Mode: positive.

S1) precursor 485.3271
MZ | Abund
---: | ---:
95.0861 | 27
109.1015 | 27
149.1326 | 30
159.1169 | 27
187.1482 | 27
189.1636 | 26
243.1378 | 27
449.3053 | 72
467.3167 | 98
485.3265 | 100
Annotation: Ion formula C30H45O5+; adduct and structure open. tR 347 s.
Annotated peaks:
- 95.0861 = C7H11+
- 109.1015 = C8H13+
- 243.1378 = C16H19O2+
- 449.3053 = C30H41O3+ (2 H2O lost)
- 467.3167 = C30H43O4+ (H2O lost)
- 485.3265 = precursor

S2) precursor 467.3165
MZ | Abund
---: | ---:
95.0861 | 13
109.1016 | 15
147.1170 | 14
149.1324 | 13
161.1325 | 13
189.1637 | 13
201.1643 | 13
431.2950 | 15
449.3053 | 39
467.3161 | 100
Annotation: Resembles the [M+H-H2O]+ spectrum of Asiatic Acid (CC1CCC2(C(=O)O)CCC3(C)C(=CCC4C5(C)CC(O)C(O)C(C)(CO)C5CCC43C)C2C1C, m/z 471.3469); the precursor differs by -H4. Ion formula C30H43O4+. The link is tentative. May be an in-source fragment of S1. tR 347 s.
Annotated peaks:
- 95.0861 = C7H11+
- 109.1016 = C8H13+
- 431.2950 = C30H39O2+ (2 H2O lost)
- 449.3053 = C30H41O3+ (H2O lost)
- 467.3161 = precursor

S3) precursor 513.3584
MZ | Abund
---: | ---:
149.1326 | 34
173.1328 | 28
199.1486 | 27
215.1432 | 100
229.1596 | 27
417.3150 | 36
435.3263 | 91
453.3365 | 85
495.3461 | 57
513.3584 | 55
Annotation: Ion formula C32H49O5+; adduct and structure open. tR 347 s.
Annotated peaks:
- 199.1486 = C15H19+
- 215.1432 = C15H19O+
- 229.1596 = C16H21O+
- 417.3150 = C30H41O+ (C2H8O4 lost)
- 435.3263 = C30H43O2+ (C2H6O3 lost)
- 453.3365 = C30H45O3+ (C2H4O2 lost)
- 495.3461 = C32H47O4+ (H2O lost)
- 513.3584 = precursor

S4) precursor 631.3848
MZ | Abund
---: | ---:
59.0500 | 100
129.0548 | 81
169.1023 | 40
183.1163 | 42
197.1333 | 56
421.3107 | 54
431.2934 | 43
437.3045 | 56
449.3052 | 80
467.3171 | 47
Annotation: Ion formula C36H55O9+; adduct and structure open. tR 347 s.
Annotated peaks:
- 59.0500 = C3H7O+
- 129.0548 = C6H9O3+
- 169.1023 = C13H13+
- 183.1163 = C14H15+
- 197.1333 = C15H17+
- 421.3107 = C29H41O2+
- 437.3045 = C29H41O3+ (C7H14O6 lost)
- 449.3052 = C30H41O3+ (C6H14O6 lost)
- 467.3171 = C30H43O4+ (C6H12O5 lost)

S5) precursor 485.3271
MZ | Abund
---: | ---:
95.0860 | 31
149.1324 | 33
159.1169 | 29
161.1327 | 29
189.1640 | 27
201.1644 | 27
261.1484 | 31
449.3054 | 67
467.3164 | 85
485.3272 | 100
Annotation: Ion formula C30H45O5+; adduct and structure open. tR 348 s.
Annotated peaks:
- 95.0860 = C7H11+
- 261.1484 = C16H21O3+
- 449.3054 = C30H41O3+ (2 H2O lost)
- 467.3164 = C30H43O4+ (H2O lost)
- 485.3272 = precursor

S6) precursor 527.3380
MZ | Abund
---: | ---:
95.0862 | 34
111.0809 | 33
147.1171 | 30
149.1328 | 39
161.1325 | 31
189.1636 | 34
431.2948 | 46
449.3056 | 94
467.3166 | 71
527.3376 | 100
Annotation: Ion formula C32H47O6+; adduct and structure open. tR 348 s.
Annotated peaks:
- 95.0862 = C7H11+
- 111.0809 = C7H11O+
- 431.2948 = C30H39O2+ (C2H8O4 lost)
- 449.3056 = C30H41O3+ (C2H6O3 lost)
- 467.3166 = C30H43O4+ (C2H4O2 lost)
- 527.3376 = precursor

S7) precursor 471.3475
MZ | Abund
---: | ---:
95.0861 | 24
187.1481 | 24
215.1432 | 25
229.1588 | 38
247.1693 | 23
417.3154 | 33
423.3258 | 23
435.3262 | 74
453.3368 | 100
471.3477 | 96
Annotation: Ion formula C30H47O4+; adduct and structure open. tR 348 s.
Annotated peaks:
- 95.0861 = C7H11+
- 215.1432 = C15H19O+
- 229.1588 = C16H21O+
- 247.1693 = C16H23O2+
- 417.3154 = C30H41O+ (3 H2O lost)
- 423.3258 = C29H43O2+ (CH4O2 lost)
- 435.3262 = C30H43O2+ (2 H2O lost)
- 453.3368 = C30H45O3+ (H2O lost)
- 471.3477 = precursor

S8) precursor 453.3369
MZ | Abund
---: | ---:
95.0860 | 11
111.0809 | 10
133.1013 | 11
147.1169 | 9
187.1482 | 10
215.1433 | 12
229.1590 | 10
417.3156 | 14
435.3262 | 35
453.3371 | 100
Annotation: Ion formula C30H45O3+; adduct and structure open. tR 348 s.
Annotated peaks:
- 95.0860 = C7H11+
- 111.0809 = C7H11O+
- 215.1433 = C15H19O+
- 229.1590 = C16H21O+
- 417.3156 = C30H41O+ (2 H2O lost)
- 435.3262 = C30H43O2+ (H2O lost)
- 453.3371 = precursor

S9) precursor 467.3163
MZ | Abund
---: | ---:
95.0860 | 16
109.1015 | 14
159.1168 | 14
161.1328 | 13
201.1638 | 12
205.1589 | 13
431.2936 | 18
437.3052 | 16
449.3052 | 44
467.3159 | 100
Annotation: Ion formula C30H43O4+; adduct and structure open. tR 348 s.
Annotated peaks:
- 95.0860 = C7H11+
- 109.1015 = C8H13+
- 431.2936 = C30H39O2+ (2 H2O lost)
- 437.3052 = C29H41O3+ (CH2O lost)
- 449.3052 = C30H41O3+ (H2O lost)
- 467.3159 = precursor

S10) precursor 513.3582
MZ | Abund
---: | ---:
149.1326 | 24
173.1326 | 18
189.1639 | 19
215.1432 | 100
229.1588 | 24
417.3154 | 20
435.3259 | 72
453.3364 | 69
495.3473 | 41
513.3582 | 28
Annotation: Ion formula C32H49O5+; adduct and structure open. tR 348 s.
Annotated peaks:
- 215.1432 = C15H19O+
- 229.1588 = C16H21O+
- 417.3154 = C30H41O+ (C2H8O4 lost)
- 435.3259 = C30H43O2+ (C2H6O3 lost)
- 453.3364 = C30H45O3+ (C2H4O2 lost)
- 495.3473 = C32H47O4+ (H2O lost)
- 513.3582 = precursor

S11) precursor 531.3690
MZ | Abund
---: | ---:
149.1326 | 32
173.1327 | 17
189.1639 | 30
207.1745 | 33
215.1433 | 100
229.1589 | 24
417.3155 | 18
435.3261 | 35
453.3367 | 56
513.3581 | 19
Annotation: Ion formula C32H51O6+; adduct and structure open. tR 349 s.
Annotated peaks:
- 207.1745 = C14H23O+
- 215.1433 = C15H19O+
- 229.1589 = C16H21O+
- 417.3155 = C30H41O+ (C2H10O5 lost)
- 435.3261 = C30H43O2+ (C2H8O4 lost)
- 453.3367 = C30H45O3+ (C2H6O3 lost)
- 513.3581 = C32H49O5+ (H2O lost)

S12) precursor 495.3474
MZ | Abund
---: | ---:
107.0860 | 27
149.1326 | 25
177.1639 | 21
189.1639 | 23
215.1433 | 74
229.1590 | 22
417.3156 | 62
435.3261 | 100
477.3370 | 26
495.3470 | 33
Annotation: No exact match. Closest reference: 2a-Acetoxy-3,22-stictandione, CC(=O)OC1CC2(C)C(CCC3(C)C2CCC2C4(C)CCC(C)(C)C(=O)C4CCC23C)C(C)(C)C1=O ([M+H]+ 499.3782), shifted by -4.0313 (-H4). Formula C32H46O4, [M+H]+. Treat the relationship as a lead only. Possibly an in-source product of S10. tR 349 s.
Annotated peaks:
- 107.0860 = C8H11+
- 177.1639 = C13H21+
- 215.1433 = C15H19O+
- 229.1590 = C16H21O+
- 417.3156 = C30H41O+ (C2H6O3 lost)
- 435.3261 = C30H43O2+ (C2H4O2 lost)
- 495.3470 = precursor

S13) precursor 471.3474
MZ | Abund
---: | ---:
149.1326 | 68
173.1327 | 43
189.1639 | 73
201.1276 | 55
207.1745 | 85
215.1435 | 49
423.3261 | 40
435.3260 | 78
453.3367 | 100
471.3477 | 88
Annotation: Ion formula C30H47O4+; adduct and structure open. tR 349 s.
Annotated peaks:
- 201.1276 = C14H17O+
- 207.1745 = C14H23O+
- 215.1435 = C15H19O+
- 423.3261 = C29H43O2+ (CH4O2 lost)
- 435.3260 = C30H43O2+ (2 H2O lost)
- 453.3367 = C30H45O3+ (H2O lost)
- 471.3477 = precursor

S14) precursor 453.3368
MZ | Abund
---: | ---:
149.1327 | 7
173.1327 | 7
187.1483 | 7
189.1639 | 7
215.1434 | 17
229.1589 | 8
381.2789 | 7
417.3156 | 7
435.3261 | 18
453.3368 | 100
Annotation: Ion formula C30H45O3+; adduct and structure open. tR 349 s.
Annotated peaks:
- 215.1434 = C15H19O+
- 229.1589 = C16H21O+
- 381.2789 = C26H37O2+ (C4H8O lost)
- 417.3156 = C30H41O+ (2 H2O lost)
- 435.3261 = C30H43O2+ (H2O lost)
- 453.3368 = precursor

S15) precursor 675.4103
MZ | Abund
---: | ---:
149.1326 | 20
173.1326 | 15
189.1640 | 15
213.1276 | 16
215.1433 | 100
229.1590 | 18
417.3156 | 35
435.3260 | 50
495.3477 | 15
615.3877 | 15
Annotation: Ion formula C38H59O10+; adduct and structure open. tR 349 s.
Annotated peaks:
- 213.1276 = C15H17O+
- 215.1433 = C15H19O+
- 229.1590 = C16H21O+
- 417.3156 = C30H41O+
- 435.3260 = C30H43O2+
- 495.3477 = C32H47O4+ (C6H12O6 lost)
- 615.3877 = C36H55O8+ (C2H4O2 lost)

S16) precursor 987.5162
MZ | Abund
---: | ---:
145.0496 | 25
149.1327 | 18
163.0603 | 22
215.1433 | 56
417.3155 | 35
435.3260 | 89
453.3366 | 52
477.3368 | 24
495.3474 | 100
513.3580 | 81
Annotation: C49H79O20+; most likely C49H78O20 as [M+H]+. No structure assigned. tR 349 s.
Annotated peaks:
- 145.0496 = C6H9O4+
- 163.0603 = C6H11O5+
- 215.1433 = C15H19O+
- 417.3155 = C30H41O+
- 435.3260 = C30H43O2+
- 453.3366 = C30H45O3+
- 477.3368 = C32H45O3+
- 495.3474 = C32H47O4+
- 513.3580 = C32H49O5+

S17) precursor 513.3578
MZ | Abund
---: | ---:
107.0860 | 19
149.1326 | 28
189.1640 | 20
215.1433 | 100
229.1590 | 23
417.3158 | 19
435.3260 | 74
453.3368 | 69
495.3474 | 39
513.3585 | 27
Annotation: Ion formula C32H49O5+; adduct and structure open. May be an in-source fragment. tR 350 s.
Annotated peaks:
- 107.0860 = C8H11+
- 215.1433 = C15H19O+
- 229.1590 = C16H21O+
- 417.3158 = C30H41O+ (C2H8O4 lost)
- 435.3260 = C30H43O2+ (C2H6O3 lost)
- 453.3368 = C30H45O3+ (C2H4O2 lost)
- 495.3474 = C32H47O4+ (H2O lost)
- 513.3585 = precursor

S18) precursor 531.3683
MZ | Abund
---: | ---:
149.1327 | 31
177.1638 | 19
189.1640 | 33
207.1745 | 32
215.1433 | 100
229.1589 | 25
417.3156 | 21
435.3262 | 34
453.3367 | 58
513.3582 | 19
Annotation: Ion formula C32H51O6+; adduct and structure open. tR 350 s.
Annotated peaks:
- 177.1638 = C13H21+
- 207.1745 = C14H23O+
- 215.1433 = C15H19O+
- 229.1589 = C16H21O+
- 417.3156 = C30H41O+ (C2H10O5 lost)
- 435.3262 = C30H43O2+ (C2H8O4 lost)
- 453.3367 = C30H45O3+ (C2H6O3 lost)
- 513.3582 = C32H49O5+ (H2O lost)

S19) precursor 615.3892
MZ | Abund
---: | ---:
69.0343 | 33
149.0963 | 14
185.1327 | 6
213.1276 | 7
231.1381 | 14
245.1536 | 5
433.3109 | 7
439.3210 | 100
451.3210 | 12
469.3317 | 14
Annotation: Ion formula C36H55O8+; adduct and structure open. tR 350 s.
Annotated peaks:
- 69.0343 = C4H5O+
- 149.0963 = C10H13O+
- 185.1327 = C14H17+
- 213.1276 = C15H17O+
- 231.1381 = C15H19O2+
- 245.1536 = C16H21O2+
- 433.3109 = C30H41O2+ (C6H14O6 lost)
- 439.3210 = C29H43O3+ (C7H12O5 lost)
- 451.3210 = C30H43O3+ (C6H12O5 lost)
- 469.3317 = C30H45O4+ (C6H10O4 lost)

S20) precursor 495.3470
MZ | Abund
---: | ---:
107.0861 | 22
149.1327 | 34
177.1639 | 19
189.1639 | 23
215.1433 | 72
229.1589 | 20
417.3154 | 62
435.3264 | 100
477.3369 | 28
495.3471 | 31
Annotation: Ion formula C32H47O4+; adduct and structure open. May be an in-source fragment. tR 350 s.
Annotated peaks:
- 107.0861 = C8H11+
- 177.1639 = C13H21+
- 215.1433 = C15H19O+
- 229.1589 = C16H21O+
- 417.3154 = C30H41O+ (C2H6O3 lost)
- 435.3264 = C30H43O2+ (C2H4O2 lost)
- 477.3369 = C32H45O3+ (H2O lost)
- 495.3471 = precursor

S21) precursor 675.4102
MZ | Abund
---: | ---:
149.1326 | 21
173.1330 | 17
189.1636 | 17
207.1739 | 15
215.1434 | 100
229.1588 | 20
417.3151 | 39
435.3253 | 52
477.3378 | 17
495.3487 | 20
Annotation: Ion formula C38H59O10+; adduct and structure open. tR 350 s.
Annotated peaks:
- 207.1739 = C14H23O+
- 215.1434 = C15H19O+
- 229.1588 = C16H21O+
- 417.3151 = C30H41O+
- 435.3253 = C30H43O2+
- 477.3378 = C32H45O3+ (C6H14O7 lost)
- 495.3487 = C32H47O4+ (C6H12O6 lost)

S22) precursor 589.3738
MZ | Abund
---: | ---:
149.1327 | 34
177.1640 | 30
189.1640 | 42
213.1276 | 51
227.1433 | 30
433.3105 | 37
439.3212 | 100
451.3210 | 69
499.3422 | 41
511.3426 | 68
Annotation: C34H53O8+; most likely C34H52O8 as [M+H]+. No structure assigned. tR 351 s.
Annotated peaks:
- 177.1640 = C13H21+
- 213.1276 = C15H17O+
- 227.1433 = C16H19O+
- 439.3212 = C29H43O3+ (C5H10O5 lost)
- 451.3210 = C30H43O3+ (C4H10O5 lost)
- 499.3422 = C31H47O5+ (C3H6O3 lost)
- 511.3426 = C32H47O5+ (C2H6O3 lost)

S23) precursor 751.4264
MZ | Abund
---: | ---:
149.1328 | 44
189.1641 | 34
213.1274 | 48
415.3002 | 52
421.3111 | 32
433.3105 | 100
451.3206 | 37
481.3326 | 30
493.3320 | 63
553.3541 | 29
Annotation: C40H63O13+; most likely C40H62O13 as [M+H]+. No structure assigned. tR 351 s.
Annotated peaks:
- 213.1274 = C15H17O+
- 421.3111 = C29H41O2+
- 433.3105 = C30H41O2+
- 451.3206 = C30H43O3+
- 481.3326 = C31H45O4+
- 493.3320 = C32H45O4+
- 553.3541 = C34H49O6+ (C6H14O7 lost)

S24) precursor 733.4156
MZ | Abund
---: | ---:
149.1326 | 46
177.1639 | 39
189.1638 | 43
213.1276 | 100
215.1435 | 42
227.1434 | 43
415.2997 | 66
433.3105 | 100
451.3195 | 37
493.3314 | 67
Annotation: Ion formula C40H61O12+; adduct and structure open. tR 352 s.
Annotated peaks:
- 177.1639 = C13H21+
- 213.1276 = C15H17O+
- 215.1435 = C15H19O+
- 227.1434 = C16H19O+
- 415.2997 = C30H39O+
- 433.3105 = C30H41O2+
- 451.3195 = C30H43O3+
- 493.3314 = C32H45O4+

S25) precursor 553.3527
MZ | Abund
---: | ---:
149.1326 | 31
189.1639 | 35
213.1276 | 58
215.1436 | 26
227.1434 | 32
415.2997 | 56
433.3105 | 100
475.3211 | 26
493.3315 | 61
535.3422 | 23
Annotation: Ion formula C34H49O6+; adduct and structure open. tR 352 s.
Annotated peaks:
- 213.1276 = C15H17O+
- 215.1436 = C15H19O+
- 227.1434 = C16H19O+
- 415.2997 = C30H39O+ (C4H10O5 lost)
- 433.3105 = C30H41O2+ (C4H8O4 lost)
- 475.3211 = C32H43O3+ (C2H6O3 lost)
- 493.3315 = C32H45O4+ (C2H4O2 lost)
- 535.3422 = C34H47O5+ (H2O lost)

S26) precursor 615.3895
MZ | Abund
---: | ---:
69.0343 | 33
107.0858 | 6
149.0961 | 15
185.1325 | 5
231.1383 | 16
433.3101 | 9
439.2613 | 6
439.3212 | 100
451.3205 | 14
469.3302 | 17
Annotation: Ion formula C36H55O8+; adduct and structure open. tR 352 s.
Annotated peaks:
- 69.0343 = C4H5O+
- 107.0858 = C8H11+
- 149.0961 = C10H13O+
- 185.1325 = C14H17+
- 231.1383 = C15H19O2+
- 433.3101 = C30H41O2+ (C6H14O6 lost)
- 439.3212 = C29H43O3+ (C7H12O5 lost)
- 451.3205 = C30H43O3+ (C6H12O5 lost)
- 469.3302 = C30H45O4+ (C6H10O4 lost)

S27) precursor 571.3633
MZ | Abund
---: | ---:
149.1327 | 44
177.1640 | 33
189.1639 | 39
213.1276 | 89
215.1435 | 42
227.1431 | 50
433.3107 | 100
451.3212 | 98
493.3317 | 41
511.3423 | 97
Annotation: C34H51O7+; most likely C34H50O7 as [M+H]+. No structure assigned. tR 352 s.
Annotated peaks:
- 177.1640 = C13H21+
- 213.1276 = C15H17O+
- 215.1435 = C15H19O+
- 227.1431 = C16H19O+
- 433.3107 = C30H41O2+ (C4H10O5 lost)
- 451.3212 = C30H43O3+ (C4H8O4 lost)
- 493.3317 = C32H45O4+ (C2H6O3 lost)
- 511.3423 = C32H47O5+ (C2H4O2 lost)

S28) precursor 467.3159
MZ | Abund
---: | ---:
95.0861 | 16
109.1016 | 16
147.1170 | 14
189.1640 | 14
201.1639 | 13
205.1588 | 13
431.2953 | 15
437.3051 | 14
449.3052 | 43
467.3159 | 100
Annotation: Ion formula C30H43O4+; adduct and structure open. tR 352 s.
Annotated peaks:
- 95.0861 = C7H11+
- 109.1016 = C8H13+
- 431.2953 = C30H39O2+ (2 H2O lost)
- 437.3051 = C29H41O3+ (CH2O lost)
- 449.3052 = C30H41O3+ (H2O lost)
- 467.3159 = precursor

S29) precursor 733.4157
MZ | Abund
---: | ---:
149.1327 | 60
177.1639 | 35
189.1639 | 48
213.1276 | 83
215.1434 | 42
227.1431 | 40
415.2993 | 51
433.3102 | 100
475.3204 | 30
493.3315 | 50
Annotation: Ion formula C40H61O12+; adduct and structure open. tR 352 s.
Annotated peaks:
- 177.1639 = C13H21+
- 213.1276 = C15H17O+
- 215.1434 = C15H19O+
- 227.1431 = C16H19O+
- 415.2993 = C30H39O+
- 433.3102 = C30H41O2+
- 475.3204 = C32H43O3+
- 493.3315 = C32H45O4+

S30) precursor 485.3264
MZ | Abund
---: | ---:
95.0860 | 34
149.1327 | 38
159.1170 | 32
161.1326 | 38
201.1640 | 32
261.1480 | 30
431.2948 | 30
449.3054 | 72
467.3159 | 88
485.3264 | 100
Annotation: Ion formula C30H45O5+; adduct and structure open. tR 353 s.
Annotated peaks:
- 95.0860 = C7H11+
- 261.1480 = C16H21O3+
- 431.2948 = C30H39O2+ (3 H2O lost)
- 449.3054 = C30H41O3+ (2 H2O lost)
- 467.3159 = C30H43O4+ (H2O lost)
- 485.3264 = precursor

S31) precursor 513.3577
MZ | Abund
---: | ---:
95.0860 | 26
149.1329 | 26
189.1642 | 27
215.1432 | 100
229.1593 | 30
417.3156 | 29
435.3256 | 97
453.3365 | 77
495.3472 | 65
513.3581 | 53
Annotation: Ion formula C32H49O5+; adduct and structure open. May be an in-source fragment. tR 353 s.
Annotated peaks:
- 95.0860 = C7H11+
- 215.1432 = C15H19O+
- 229.1593 = C16H21O+
- 417.3156 = C30H41O+ (C2H8O4 lost)
- 435.3256 = C30H43O2+ (C2H6O3 lost)
- 453.3365 = C30H45O3+ (C2H4O2 lost)
- 495.3472 = C32H47O4+ (H2O lost)
- 513.3581 = precursor

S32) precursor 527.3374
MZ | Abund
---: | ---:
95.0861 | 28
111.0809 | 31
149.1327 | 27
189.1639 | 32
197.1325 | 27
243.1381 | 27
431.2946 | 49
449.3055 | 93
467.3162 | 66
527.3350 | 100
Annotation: Ion formula C32H47O6+; adduct and structure open. tR 353 s.
Annotated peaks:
- 95.0861 = C7H11+
- 111.0809 = C7H11O+
- 197.1325 = C15H17+
- 243.1381 = C16H19O2+
- 431.2946 = C30H39O2+ (C2H8O4 lost)
- 449.3055 = C30H41O3+ (C2H6O3 lost)
- 467.3162 = C30H43O4+ (C2H4O2 lost)
- 527.3350 = precursor

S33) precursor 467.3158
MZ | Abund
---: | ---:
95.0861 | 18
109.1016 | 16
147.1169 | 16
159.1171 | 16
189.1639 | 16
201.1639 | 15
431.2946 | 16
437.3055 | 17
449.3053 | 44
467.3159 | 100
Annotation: Ion formula C30H43O4+; adduct and structure open. tR 353 s.
Annotated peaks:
- 95.0861 = C7H11+
- 109.1016 = C8H13+
- 431.2946 = C30H39O2+ (2 H2O lost)
- 437.3055 = C29H41O3+ (CH2O lost)
- 449.3053 = C30H41O3+ (H2O lost)
- 467.3159 = precursor

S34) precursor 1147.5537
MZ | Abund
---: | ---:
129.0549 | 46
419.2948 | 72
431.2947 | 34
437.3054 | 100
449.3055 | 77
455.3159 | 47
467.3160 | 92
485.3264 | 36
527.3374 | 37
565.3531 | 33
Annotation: Ion formula C55H87O25+; adduct and structure open. tR 353 s.
Annotated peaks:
- 129.0549 = C6H9O3+
- 419.2948 = C29H39O2+
- 431.2947 = C30H39O2+
- 437.3054 = C29H41O3+
- 449.3055 = C30H41O3+
- 455.3159 = C29H43O4+
- 467.3160 = C30H43O4+
- 485.3264 = C30H45O5+

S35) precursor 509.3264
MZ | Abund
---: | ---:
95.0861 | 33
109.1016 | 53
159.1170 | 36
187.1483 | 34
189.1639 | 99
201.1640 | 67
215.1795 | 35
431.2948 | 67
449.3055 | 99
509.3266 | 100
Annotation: Tentative composition C32H45O5+. tR 354 s.
Annotated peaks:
- 95.0861 = C7H11+
- 109.1016 = C8H13+
- 215.1795 = C16H23+
- 431.2948 = C30H39O2+ (C2H6O3 lost)
- 449.3055 = C30H41O3+ (C2H4O2 lost)
- 509.3266 = precursor

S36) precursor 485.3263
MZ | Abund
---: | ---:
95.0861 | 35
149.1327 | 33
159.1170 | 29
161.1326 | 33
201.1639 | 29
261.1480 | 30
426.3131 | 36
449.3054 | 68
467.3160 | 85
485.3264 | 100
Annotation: Ion formula C30H45O5+; adduct and structure open. tR 354 s.
Annotated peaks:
- 95.0861 = C7H11+
- 261.1480 = C16H21O3+
- 426.3131 = C28H42O3+•
- 449.3054 = C30H41O3+ (2 H2O lost)
- 467.3160 = C30H43O4+ (H2O lost)
- 485.3264 = precursor

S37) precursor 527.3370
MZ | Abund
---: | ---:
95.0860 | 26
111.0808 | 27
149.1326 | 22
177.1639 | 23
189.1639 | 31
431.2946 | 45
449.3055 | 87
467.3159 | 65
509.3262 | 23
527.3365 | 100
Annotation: Ion formula C32H47O6+; adduct and structure open. tR 354 s.
Annotated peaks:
- 95.0860 = C7H11+
- 111.0808 = C7H11O+
- 177.1639 = C13H21+
- 431.2946 = C30H39O2+ (C2H8O4 lost)
- 449.3055 = C30H41O3+ (C2H6O3 lost)
- 467.3159 = C30H43O4+ (C2H4O2 lost)
- 509.3262 = C32H45O5+ (H2O lost)
- 527.3365 = precursor

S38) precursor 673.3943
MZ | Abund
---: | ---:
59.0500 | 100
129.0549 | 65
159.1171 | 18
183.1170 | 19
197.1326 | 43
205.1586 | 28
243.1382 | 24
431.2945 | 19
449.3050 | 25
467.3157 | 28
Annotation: Ion formula C38H57O10+; adduct and structure open. tR 354 s.
Annotated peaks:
- 59.0500 = C3H7O+
- 129.0549 = C6H9O3+
- 183.1170 = C14H15+
- 197.1326 = C15H17+
- 243.1382 = C16H19O2+
- 431.2945 = C30H39O2+
- 449.3050 = C30H41O3+
- 467.3157 = C30H43O4+

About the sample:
Species: Jeffersonia diphylla
Acquired on: Orbitrap Fusion
Study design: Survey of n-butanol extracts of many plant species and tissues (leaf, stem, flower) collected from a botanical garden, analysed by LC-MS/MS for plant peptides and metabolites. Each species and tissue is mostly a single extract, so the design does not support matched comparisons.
Setting: botanical garden, adult live plants
Material: leaf
Project: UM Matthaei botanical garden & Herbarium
Keywords: Plant peptides
